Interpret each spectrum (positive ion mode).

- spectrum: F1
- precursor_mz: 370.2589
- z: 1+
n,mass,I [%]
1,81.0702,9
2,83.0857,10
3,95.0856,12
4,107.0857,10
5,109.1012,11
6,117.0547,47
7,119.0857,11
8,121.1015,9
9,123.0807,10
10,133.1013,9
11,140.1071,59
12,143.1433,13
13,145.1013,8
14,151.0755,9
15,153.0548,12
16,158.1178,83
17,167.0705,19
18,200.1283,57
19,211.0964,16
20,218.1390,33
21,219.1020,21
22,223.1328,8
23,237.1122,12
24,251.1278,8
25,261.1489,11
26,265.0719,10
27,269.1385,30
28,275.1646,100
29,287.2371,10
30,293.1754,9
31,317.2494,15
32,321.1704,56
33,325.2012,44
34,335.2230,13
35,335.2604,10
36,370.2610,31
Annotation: Composition C20H36NO5+; not identified further. Estimated probability 0.98. Elutes at 9.8 min.
Assigned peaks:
370.2610 = C20H36NO5+ (precursor)
335.2230 = C20H31O4+
325.2012 = C18H29O5+
293.1754 = C17H25O4+
275.1646 = C17H23O3+
269.1385 = C14H21O5+
223.1328 = C13H19O3+
218.1390 = C10H20NO4+
211.0964 = C11H15O4+
200.1283 = C10H18NO3+
167.0705 = C9H11O3+
158.1178 = C8H16NO2+
153.0548 = C8H9O3+
151.0755 = C9H11O2+
145.1013 = C11H13+
143.1433 = C9H19O+
133.1013 = C10H13+
123.0807 = C8H11O+
121.1015 = C9H13+
119.0857 = C9H11+
117.0547 = C5H9O3+
109.1012 = C8H13+
107.0857 = C8H11+
95.0856 = C7H11+
83.0857 = C6H11+
81.0702 = C6H9+

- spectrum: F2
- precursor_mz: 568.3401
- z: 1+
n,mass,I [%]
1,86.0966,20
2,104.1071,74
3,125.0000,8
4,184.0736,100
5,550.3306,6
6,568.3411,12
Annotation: Fragments are those of a lysophosphatidylcholine. Mass fits LPC 22:6, C30H50NO7P, as [M+H]+. Elutes at 9.9 min.
Assigned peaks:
568.3411 = C30H51NO7P+ (precursor)
550.3306 = C30H49NO6P+
184.0736 = C5H15NO4P+
125.0000 = C2H6O4P+
104.1071 = C5H14NO+
86.0966 = C5H12N+

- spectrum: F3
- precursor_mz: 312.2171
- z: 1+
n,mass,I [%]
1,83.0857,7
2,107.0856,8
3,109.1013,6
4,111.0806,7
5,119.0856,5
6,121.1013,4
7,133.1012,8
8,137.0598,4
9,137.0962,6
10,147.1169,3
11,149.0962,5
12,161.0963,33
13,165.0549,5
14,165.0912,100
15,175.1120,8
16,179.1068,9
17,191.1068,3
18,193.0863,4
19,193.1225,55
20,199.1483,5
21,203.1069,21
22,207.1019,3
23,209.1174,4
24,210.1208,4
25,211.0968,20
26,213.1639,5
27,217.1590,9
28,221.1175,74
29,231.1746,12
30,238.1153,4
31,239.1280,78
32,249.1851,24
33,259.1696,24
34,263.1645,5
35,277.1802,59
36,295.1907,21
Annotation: Ion C17H30NO4+, likely [M+NH4]+ of C17H26O4; structure open. Estimated probability 0.99. Elutes at 9.8 min.
Assigned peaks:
295.1907 = C17H27O4+
277.1802 = C17H25O3+
263.1645 = C16H23O3+
259.1696 = C17H23O2+
249.1851 = C16H25O2+
239.1280 = C13H19O4+
231.1746 = C16H23O+
217.1590 = C15H21O+
213.1639 = C16H21+
211.0968 = C11H15O4+
199.1483 = C15H19+
193.1225 = C12H17O2+
179.1068 = C11H15O2+
165.0912 = C10H13O2+
165.0549 = C9H9O3+
161.0963 = C11H13O+
149.0962 = C10H13O+
137.0962 = C9H13O+
137.0598 = C8H9O2+
133.1012 = C10H13+
121.1013 = C9H13+
119.0856 = C9H11+
111.0806 = C7H11O+
109.1013 = C8H13+
107.0856 = C8H11+
83.0857 = C6H11+

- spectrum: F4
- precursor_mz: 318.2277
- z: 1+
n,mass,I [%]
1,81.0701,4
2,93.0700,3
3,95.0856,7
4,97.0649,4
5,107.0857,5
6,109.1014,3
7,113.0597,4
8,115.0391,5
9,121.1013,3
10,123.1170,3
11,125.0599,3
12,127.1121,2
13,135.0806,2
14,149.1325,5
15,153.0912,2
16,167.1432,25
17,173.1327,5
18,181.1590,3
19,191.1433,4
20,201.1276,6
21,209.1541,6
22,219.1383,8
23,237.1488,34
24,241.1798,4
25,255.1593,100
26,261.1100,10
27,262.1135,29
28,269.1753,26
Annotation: Ion C16H32NO5+, likely [M+NH4]+ of C16H28O5; structure open. Estimated probability 0.94. Elutes at 9.8 min.
Chance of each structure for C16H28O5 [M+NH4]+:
dimethyl 3-oxotetradecanedioate, COC(=O)CCCCCCCCCCC(=O)CC(=O)OC (0.33)
none of these (0.67)
Assigned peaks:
269.1753 = C15H25O4+
255.1593 = C14H23O4+
237.1488 = C14H21O3+
219.1383 = C14H19O2+
209.1541 = C13H21O2+
201.1276 = C14H17O+
191.1433 = C13H19O+
173.1327 = C13H17+
167.1432 = C11H19O+
149.1325 = C11H17+
115.0391 = C5H7O3+
107.0857 = C8H11+
97.0649 = C6H9O+
95.0856 = C7H11+
81.0701 = C6H9+

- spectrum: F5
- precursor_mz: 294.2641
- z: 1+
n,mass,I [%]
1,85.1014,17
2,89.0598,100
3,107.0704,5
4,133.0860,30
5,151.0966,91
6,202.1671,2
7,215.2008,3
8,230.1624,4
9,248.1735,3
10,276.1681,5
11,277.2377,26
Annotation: Ion C15H36NO4+, likely [M+NH4]+ of C15H32O4; structure open. Estimated probability 0.99. Elutes at 9.9 min.
Chance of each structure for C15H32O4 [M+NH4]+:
2-[2-(2-nonoxyethoxy)ethoxy]ethanol, CCCCCCCCCOCCOCCOCCO (0.45)
2-[2-[2-(7-methyloctoxy)ethoxy]ethoxy]ethanol, CC(C)CCCCCCOCCOCCOCCO (0.04)
none of these (0.51)
Assigned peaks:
277.2377 = C15H33O4+
151.0966 = C6H15O4+
107.0704 = C4H11O3+
85.1014 = C6H13+

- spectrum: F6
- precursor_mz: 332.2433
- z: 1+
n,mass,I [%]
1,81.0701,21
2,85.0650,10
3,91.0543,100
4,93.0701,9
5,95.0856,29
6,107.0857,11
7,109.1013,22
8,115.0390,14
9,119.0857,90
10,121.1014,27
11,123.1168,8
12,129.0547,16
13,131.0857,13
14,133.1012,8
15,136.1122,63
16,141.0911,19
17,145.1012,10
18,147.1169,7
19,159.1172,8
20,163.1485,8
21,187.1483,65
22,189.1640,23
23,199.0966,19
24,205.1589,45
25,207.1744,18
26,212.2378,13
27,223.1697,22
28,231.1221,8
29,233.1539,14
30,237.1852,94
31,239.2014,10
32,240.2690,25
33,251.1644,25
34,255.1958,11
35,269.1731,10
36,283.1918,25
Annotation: Composition C17H34NO5+; not identified further. Estimated probability 1.00. Elutes at 10.0 min.
Assigned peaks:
255.1958 = C15H27O3+
251.1644 = C15H23O3+
239.2014 = C15H27O2+
237.1852 = C15H25O2+
233.1539 = C15H21O2+
231.1221 = C11H19O5+
223.1697 = C14H23O2+
212.2378 = C14H30N+
207.1744 = C14H23O+
205.1589 = C14H21O+
189.1640 = C14H21+
187.1483 = C14H19+
163.1485 = C12H19+
159.1172 = C12H15+
147.1169 = C11H15+
145.1012 = C11H13+
141.0911 = C8H13O2+
133.1012 = C10H13+
131.0857 = C10H11+
129.0547 = C6H9O3+
123.1168 = C9H15+
121.1014 = C9H13+
119.0857 = C9H11+
115.0390 = C5H7O3+
109.1013 = C8H13+
107.0857 = C8H11+
95.0856 = C7H11+
93.0701 = C7H9+
91.0543 = C7H7+
85.0650 = C5H9O+
81.0701 = C6H9+

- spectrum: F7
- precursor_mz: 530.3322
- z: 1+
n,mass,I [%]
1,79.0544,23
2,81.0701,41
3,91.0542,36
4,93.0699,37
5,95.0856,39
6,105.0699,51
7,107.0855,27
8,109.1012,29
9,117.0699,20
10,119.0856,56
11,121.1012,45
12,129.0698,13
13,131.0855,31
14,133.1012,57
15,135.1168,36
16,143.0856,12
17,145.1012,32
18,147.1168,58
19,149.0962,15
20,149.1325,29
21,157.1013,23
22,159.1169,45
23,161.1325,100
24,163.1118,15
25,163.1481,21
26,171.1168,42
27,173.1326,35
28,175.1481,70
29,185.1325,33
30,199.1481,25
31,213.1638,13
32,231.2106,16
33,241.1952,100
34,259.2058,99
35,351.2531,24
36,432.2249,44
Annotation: Ion C27H48NO9+, likely [M+NH4]+ of C27H44O9; structure open. Estimated probability 0.97. Elutes at 9.7 min.
Assigned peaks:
351.2531 = C21H35O4+
259.2058 = C18H27O+
241.1952 = C18H25+
231.2106 = C17H27+
213.1638 = C16H21+
199.1481 = C15H19+
185.1325 = C14H17+
175.1481 = C13H19+
173.1326 = C13H17+
171.1168 = C13H15+
163.1481 = C12H19+
163.1118 = C11H15O+
161.1325 = C12H17+
159.1169 = C12H15+
157.1013 = C12H13+
149.1325 = C11H17+
149.0962 = C10H13O+
147.1168 = C11H15+
145.1012 = C11H13+
143.0856 = C11H11+
135.1168 = C10H15+
133.1012 = C10H13+
131.0855 = C10H11+
129.0698 = C10H9+
121.1012 = C9H13+
119.0856 = C9H11+
117.0699 = C9H9+
109.1012 = C8H13+
107.0855 = C8H11+
105.0699 = C8H9+
95.0856 = C7H11+
93.0699 = C7H9+
91.0542 = C7H7+
81.0701 = C6H9+
79.0544 = C6H7+

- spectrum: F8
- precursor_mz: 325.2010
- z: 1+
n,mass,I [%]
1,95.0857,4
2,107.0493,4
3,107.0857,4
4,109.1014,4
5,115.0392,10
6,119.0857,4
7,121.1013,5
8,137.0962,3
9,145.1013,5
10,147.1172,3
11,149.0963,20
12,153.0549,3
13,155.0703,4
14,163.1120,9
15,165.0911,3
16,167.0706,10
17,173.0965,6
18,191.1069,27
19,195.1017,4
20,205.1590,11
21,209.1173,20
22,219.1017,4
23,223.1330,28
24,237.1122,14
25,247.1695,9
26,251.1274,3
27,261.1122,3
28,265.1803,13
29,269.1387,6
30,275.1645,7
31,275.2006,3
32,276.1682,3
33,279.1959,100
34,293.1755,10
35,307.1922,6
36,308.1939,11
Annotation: Composition C18H29O5+; not identified further. Estimated probability 0.99. Elutes at 9.7 min.
Assigned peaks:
293.1755 = C17H25O4+
279.1959 = C17H27O3+
275.1645 = C17H23O3+
269.1387 = C14H21O5+
265.1803 = C16H25O3+
247.1695 = C16H23O2+
237.1122 = C13H17O4+
223.1330 = C13H19O3+
209.1173 = C12H17O3+
205.1590 = C14H21O+
191.1069 = C12H15O2+
173.0965 = C12H13O+
167.0706 = C9H11O3+
163.1120 = C11H15O+
149.0963 = C10H13O+
145.1013 = C11H13+
121.1013 = C9H13+
115.0392 = C5H7O3+
107.0493 = C7H7O+
95.0857 = C7H11+

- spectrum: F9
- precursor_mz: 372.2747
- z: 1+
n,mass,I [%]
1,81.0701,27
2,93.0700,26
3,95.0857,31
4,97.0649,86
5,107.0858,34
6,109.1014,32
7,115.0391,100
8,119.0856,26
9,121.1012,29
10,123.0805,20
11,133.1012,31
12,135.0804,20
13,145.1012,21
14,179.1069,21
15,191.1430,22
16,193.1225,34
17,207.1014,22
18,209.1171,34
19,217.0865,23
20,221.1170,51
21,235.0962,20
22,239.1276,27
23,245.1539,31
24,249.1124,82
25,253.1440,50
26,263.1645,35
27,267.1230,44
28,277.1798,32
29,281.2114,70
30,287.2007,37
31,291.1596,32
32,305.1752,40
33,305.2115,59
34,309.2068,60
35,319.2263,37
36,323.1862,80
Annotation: Ion C20H38NO5+, likely [M+NH4]+ of C20H34O5; structure open. Estimated probability 0.92. Elutes at 9.8 min.
Assigned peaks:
319.2263 = C20H31O3+
309.2068 = C18H29O4+
305.2115 = C19H29O3+
287.2007 = C19H27O2+
281.2114 = C17H29O3+
277.1798 = C17H25O3+
193.1225 = C12H17O2+
191.1430 = C13H19O+
179.1069 = C11H15O2+
145.1012 = C11H13+
135.0804 = C9H11O+
133.1012 = C10H13+
123.0805 = C8H11O+
121.1012 = C9H13+
119.0856 = C9H11+
115.0391 = C5H7O3+
109.1014 = C8H13+
107.0858 = C8H11+
97.0649 = C6H9O+
95.0857 = C7H11+
93.0700 = C7H9+
81.0701 = C6H9+

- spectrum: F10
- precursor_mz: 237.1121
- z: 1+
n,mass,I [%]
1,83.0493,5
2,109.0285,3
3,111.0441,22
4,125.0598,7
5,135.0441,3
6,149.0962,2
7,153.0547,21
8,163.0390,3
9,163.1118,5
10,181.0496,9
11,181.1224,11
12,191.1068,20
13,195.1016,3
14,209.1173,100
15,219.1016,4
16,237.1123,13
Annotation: Composition C13H17O4+; not identified further. Estimated probability 0.99. Elutes at 10.0 min.
Assigned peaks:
237.1123 = C13H17O4+ (precursor)
219.1016 = C13H15O3+
209.1173 = C12H17O3+
191.1068 = C12H15O2+
181.1224 = C11H17O2+
181.0496 = C9H9O4+
163.1118 = C11H15O+
153.0547 = C8H9O3+
125.0598 = C7H9O2+
111.0441 = C6H7O2+
83.0493 = C5H7O+

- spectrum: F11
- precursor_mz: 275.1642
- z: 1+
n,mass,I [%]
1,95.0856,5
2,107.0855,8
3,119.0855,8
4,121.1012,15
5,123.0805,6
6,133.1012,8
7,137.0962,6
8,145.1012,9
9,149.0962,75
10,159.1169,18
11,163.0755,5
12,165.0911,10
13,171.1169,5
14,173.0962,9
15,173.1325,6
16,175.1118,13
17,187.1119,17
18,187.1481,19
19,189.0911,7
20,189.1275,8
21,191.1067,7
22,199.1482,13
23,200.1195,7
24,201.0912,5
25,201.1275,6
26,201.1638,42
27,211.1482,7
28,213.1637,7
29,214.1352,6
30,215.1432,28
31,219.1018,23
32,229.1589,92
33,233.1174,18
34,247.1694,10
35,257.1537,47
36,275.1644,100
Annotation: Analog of Terrecyclic Acid (C=C1C(=O)CC2C3CCC(C(=O)O)C12CC3(C)C); mass difference +26.0157, +C2H2. So [M+H]+ of C17H22O3. The formula is firmer than the structure. Elutes at 9.9 min.
Assigned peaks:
275.1644 = C17H23O3+ (precursor)
257.1537 = C17H21O2+
247.1694 = C16H23O2+
229.1589 = C16H21O+
219.1018 = C13H15O3+
215.1432 = C15H19O+
213.1637 = C16H21+
211.1482 = C16H19+
201.1638 = C15H21+
201.1275 = C14H17O+
201.0912 = C13H13O2+
191.1067 = C12H15O2+
189.1275 = C13H17O+
187.1481 = C14H19+
187.1119 = C13H15O+
175.1118 = C12H15O+
173.1325 = C13H17+
173.0962 = C12H13O+
171.1169 = C13H15+
165.0911 = C10H13O2+
159.1169 = C12H15+
149.0962 = C10H13O+
145.1012 = C11H13+
133.1012 = C10H13+
123.0805 = C8H11O+
121.1012 = C9H13+
119.0855 = C9H11+
107.0855 = C8H11+
95.0856 = C7H11+

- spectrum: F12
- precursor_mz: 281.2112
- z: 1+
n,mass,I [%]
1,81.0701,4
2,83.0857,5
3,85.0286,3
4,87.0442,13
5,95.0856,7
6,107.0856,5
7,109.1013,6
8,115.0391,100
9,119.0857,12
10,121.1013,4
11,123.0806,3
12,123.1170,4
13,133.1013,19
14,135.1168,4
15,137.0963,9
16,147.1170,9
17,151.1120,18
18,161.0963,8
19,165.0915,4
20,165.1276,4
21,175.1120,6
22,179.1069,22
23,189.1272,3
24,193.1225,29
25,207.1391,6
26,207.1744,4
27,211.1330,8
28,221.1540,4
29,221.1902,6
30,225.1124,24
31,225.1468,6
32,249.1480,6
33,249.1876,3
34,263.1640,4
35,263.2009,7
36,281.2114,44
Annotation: Composition C17H29O3+; not identified further. Estimated probability 0.96. Elutes at 9.8 min.
Assigned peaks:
281.2114 = C17H29O3+ (precursor)
263.2009 = C17H27O2+
221.1902 = C15H25O+
211.1330 = C12H19O3+
207.1744 = C14H23O+
207.1391 = C13H19O2+
193.1225 = C12H17O2+
179.1069 = C11H15O2+
151.1120 = C10H15O+
147.1170 = C11H15+
137.0963 = C9H13O+
133.1013 = C10H13+
123.1170 = C9H15+
121.1013 = C9H13+
119.0857 = C9H11+
115.0391 = C5H7O3+
109.1013 = C8H13+
107.0856 = C8H11+
95.0856 = C7H11+
87.0442 = C4H7O2+
83.0857 = C6H11+

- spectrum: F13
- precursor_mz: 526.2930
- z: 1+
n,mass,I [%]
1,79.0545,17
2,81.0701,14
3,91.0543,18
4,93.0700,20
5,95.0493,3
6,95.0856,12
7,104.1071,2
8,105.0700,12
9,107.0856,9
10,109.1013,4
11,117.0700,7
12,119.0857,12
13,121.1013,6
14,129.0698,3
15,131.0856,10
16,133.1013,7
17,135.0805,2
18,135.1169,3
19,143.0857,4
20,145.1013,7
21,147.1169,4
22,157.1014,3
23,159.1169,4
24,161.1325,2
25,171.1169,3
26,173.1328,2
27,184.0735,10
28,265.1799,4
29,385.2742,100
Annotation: Composition C27H45NO7P+; not identified further. Class: Glycerophospholipids. Estimated probability 1.00. Elutes at 9.8 min.
Assigned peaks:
385.2742 = C25H37O3+
184.0735 = C5H15NO4P+
159.1169 = C12H15+
145.1013 = C11H13+
133.1013 = C10H13+
131.0856 = C10H11+
121.1013 = C9H13+
119.0857 = C9H11+
117.0700 = C9H9+
109.1013 = C8H13+
107.0856 = C8H11+
105.0700 = C8H9+
95.0856 = C7H11+
93.0700 = C7H9+
91.0543 = C7H7+
81.0701 = C6H9+
79.0545 = C6H7+

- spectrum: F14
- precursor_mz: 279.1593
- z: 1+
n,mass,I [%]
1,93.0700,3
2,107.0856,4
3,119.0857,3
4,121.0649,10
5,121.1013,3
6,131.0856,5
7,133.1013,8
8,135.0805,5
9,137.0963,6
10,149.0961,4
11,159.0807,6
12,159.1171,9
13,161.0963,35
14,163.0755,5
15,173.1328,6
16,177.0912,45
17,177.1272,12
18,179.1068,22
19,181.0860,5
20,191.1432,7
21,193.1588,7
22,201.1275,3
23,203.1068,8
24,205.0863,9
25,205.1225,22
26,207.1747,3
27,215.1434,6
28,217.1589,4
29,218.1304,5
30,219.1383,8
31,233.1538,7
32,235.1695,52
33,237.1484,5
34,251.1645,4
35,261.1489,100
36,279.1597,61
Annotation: Ion C16H23O4+, likely [M+H]+ of C16H22O4; structure open. Estimated probability 0.86. Elutes at 9.8 min.
Assigned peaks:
279.1597 = C16H23O4+ (precursor)
261.1489 = C16H21O3+
251.1645 = C15H23O3+
237.1484 = C14H21O3+
235.1695 = C15H23O2+
233.1538 = C15H21O2+
219.1383 = C14H19O2+
217.1589 = C15H21O+
215.1434 = C15H19O+
205.1225 = C13H17O2+
205.0863 = C12H13O3+
203.1068 = C13H15O2+
193.1588 = C13H21O+
191.1432 = C13H19O+
181.0860 = C10H13O3+
179.1068 = C11H15O2+
177.1272 = C12H17O+
177.0912 = C11H13O2+
173.1328 = C13H17+
163.0755 = C10H11O2+
161.0963 = C11H13O+
159.1171 = C12H15+
159.0807 = C11H11O+
137.0963 = C9H13O+
135.0805 = C9H11O+
133.1013 = C10H13+
131.0856 = C10H11+
121.0649 = C8H9O+
107.0856 = C8H11+

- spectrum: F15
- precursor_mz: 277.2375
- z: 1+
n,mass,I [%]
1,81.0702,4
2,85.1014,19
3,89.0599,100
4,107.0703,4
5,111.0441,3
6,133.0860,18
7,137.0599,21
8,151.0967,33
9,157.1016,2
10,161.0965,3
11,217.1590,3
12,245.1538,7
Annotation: Ion C15H33O4+, likely [M+H]+ of C15H32O4; structure open. Estimated probability 0.98. Elutes at 9.9 min.
Chance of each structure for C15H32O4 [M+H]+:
2-[2-(2-nonoxyethoxy)ethoxy]ethanol, CCCCCCCCCOCCOCCOCCO (0.44)
none of these (0.56)
Assigned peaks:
151.0967 = C6H15O4+
85.1014 = C6H13+

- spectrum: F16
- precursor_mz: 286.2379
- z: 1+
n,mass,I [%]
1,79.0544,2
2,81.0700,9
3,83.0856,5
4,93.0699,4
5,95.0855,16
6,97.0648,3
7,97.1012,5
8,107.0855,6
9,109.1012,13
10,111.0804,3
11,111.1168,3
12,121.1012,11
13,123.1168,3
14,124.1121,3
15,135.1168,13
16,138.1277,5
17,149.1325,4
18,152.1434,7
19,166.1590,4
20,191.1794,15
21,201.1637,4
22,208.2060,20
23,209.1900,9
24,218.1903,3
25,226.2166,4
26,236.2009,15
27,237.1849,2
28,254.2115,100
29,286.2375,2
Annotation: Composition C16H32NO3+; not identified further. Estimated probability 1.00. Elutes at 9.8 min.
Assigned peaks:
286.2375 = C16H32NO3+ (precursor)
254.2115 = C15H28NO2+
236.2009 = C15H26NO+
226.2166 = C14H28NO+
209.1900 = C14H25O+
208.2060 = C14H26N+
201.1637 = C15H21+
191.1794 = C14H23+
152.1434 = C10H18N+
149.1325 = C11H17+
138.1277 = C9H16N+
135.1168 = C10H15+
121.1012 = C9H13+
109.1012 = C8H13+
107.0855 = C8H11+
97.1012 = C7H13+
95.0855 = C7H11+
93.0699 = C7H9+
83.0856 = C6H11+
81.0700 = C6H9+

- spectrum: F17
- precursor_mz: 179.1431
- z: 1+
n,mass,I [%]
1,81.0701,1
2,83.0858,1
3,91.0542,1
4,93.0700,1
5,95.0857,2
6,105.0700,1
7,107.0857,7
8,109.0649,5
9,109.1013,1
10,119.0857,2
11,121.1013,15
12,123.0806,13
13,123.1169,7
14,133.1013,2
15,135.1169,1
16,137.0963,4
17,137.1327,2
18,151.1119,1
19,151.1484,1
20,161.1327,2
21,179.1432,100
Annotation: Composition C12H19O+; not identified further. Estimated probability 1.00. Elutes at 10.0 min.
Assigned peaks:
179.1432 = C12H19O+ (precursor)
161.1327 = C12H17+
151.1484 = C11H19+
151.1119 = C10H15O+
137.1327 = C10H17+
137.0963 = C9H13O+
135.1169 = C10H15+
133.1013 = C10H13+
123.1169 = C9H15+
123.0806 = C8H11O+
121.1013 = C9H13+
119.0857 = C9H11+
109.1013 = C8H13+
109.0649 = C7H9O+
107.0857 = C8H11+
105.0700 = C8H9+
95.0857 = C7H11+
93.0700 = C7H9+
83.0858 = C6H11+
81.0701 = C6H9+

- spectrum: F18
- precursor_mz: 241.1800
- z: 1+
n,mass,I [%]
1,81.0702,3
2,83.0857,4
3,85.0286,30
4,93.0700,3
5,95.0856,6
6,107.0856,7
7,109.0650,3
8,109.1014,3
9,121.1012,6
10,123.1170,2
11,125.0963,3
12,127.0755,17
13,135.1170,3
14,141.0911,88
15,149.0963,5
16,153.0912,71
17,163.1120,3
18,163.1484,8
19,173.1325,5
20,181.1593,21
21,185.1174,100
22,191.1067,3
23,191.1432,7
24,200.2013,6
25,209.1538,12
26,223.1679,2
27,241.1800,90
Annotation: Composition C14H25O3+; not identified further. Estimated probability 1.00. Elutes at 10.0 min.
Assigned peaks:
241.1800 = C14H25O3+ (precursor)
209.1538 = C13H21O2+
191.1432 = C13H19O+
185.1174 = C10H17O3+
181.1593 = C12H21O+
173.1325 = C13H17+
163.1484 = C12H19+
153.0912 = C9H13O2+
141.0911 = C8H13O2+
127.0755 = C7H11O2+
121.1012 = C9H13+
107.0856 = C8H11+
95.0856 = C7H11+
85.0286 = C4H5O2+

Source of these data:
Source given for the study: Ocean Environmental Samples
MS platform: Q Exactive
Study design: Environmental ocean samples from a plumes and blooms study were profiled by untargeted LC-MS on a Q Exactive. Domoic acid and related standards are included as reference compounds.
Method: Q Exactive LC-MS
Data set: 220420 PlumesBlooms EnvMetabOrbi
